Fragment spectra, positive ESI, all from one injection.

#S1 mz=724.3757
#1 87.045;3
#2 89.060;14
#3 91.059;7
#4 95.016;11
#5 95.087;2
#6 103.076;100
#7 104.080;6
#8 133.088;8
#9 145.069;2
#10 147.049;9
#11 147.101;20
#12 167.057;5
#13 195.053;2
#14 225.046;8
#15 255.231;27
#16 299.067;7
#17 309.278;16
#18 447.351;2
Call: Formula only (level 4): C41H50FN7O2S, [M+H]+. Eluted at 644 s.
Assigned peaks: 91.059 = C4H11S+ | 95.016 = C2H7O2S+ | 103.076 = C5H11O2+ | 167.057 = C6H7N4O2+

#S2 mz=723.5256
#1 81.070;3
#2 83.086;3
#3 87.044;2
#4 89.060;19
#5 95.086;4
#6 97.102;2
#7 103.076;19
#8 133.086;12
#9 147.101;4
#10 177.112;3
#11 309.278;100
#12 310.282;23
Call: Composition C38H75O12+; not identified further. Estimated probability 0.97. Eluted at 489 s.
Assigned peaks: 89.060 = C4H9O2+ | 103.076 = C5H11O2+ | 133.086 = C6H13O3+ | 309.278 = C20H37O2+

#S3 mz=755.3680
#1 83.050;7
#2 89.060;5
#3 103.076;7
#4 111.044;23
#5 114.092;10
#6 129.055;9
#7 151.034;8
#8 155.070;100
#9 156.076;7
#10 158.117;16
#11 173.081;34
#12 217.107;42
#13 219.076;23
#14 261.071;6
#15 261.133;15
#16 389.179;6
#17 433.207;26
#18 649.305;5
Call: Composition C34H59O18+; not identified further. Estimated probability 0.95. Eluted at 290 s.
Assigned peaks: 83.050 = C5H7O+ | 89.060 = C4H9O2+ | 103.076 = C5H11O2+ | 111.044 = C6H7O2+ | 129.055 = C6H9O3+ | 173.081 = C8H13O4+ | 217.107 = C10H17O5+ | 261.133 = C12H21O6+ | 389.179 = C18H29O9+ | 433.207 = C20H33O10+ | 649.305 = C30H49O15+

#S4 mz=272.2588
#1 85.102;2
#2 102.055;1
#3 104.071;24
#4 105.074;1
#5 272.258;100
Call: Composition C16H34NO2+; not identified further. Estimated probability 1.00. Eluted at 295 s.
Assigned peaks: 85.102 = C6H13+ | 104.071 = C4H10NO2+ | 272.258 = precursor
Chance of each structure for C16H33NO2 [M+H]+: 2-(Dodecyldimethylammonio)acetate, CCCCCCCCCCCC[N+](C)(C)CC(=O)[O-] 30% | none of these 70%

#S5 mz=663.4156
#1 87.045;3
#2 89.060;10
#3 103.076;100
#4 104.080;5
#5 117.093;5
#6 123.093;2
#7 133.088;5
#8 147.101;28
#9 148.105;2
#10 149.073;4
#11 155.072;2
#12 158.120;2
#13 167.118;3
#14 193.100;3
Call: Composition C30H63O15+; not identified further. Another ion of the same compound would help confirm this. Estimated probability 0.92. Eluted at 198 s.
Assigned peaks: 89.060 = C4H9O2+ | 103.076 = C5H11O2+ | 147.101 = C7H15O3+

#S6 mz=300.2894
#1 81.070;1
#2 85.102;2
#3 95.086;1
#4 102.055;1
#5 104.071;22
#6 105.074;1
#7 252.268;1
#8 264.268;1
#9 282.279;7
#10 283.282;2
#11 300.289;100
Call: Likely formula C18H37NO2 ([M+H]+, ion C18H38NO2+). Estimated probability 0.73. Eluted at 339 s.
Assigned peaks: 85.102 = C6H13+ | 104.071 = C4H10NO2+ | 252.268 = C17H34N+ | 282.279 = C18H36NO+ | 300.289 = precursor

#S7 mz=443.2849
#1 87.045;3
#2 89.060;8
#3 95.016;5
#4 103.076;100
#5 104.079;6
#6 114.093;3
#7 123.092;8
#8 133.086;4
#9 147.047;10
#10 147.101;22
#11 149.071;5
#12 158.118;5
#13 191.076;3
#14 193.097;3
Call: Composition C20H43O10+; not identified further. Another ion of the same compound would help confirm this. Estimated probability 0.94. Eluted at 174 s.
Assigned peaks: 89.060 = C4H9O2+ | 103.076 = C5H11O2+ | 133.086 = C6H13O3+ | 147.101 = C7H15O3+

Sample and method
Sample origin: Homo sapiens
Acquired on: Q Exactive
Preparation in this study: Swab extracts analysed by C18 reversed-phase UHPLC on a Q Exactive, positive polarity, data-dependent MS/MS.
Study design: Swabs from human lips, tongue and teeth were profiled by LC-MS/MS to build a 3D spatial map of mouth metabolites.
Method: C18 RP-UHPLC, Q Exactive, positive mode
Material: mouth swab
Dataset: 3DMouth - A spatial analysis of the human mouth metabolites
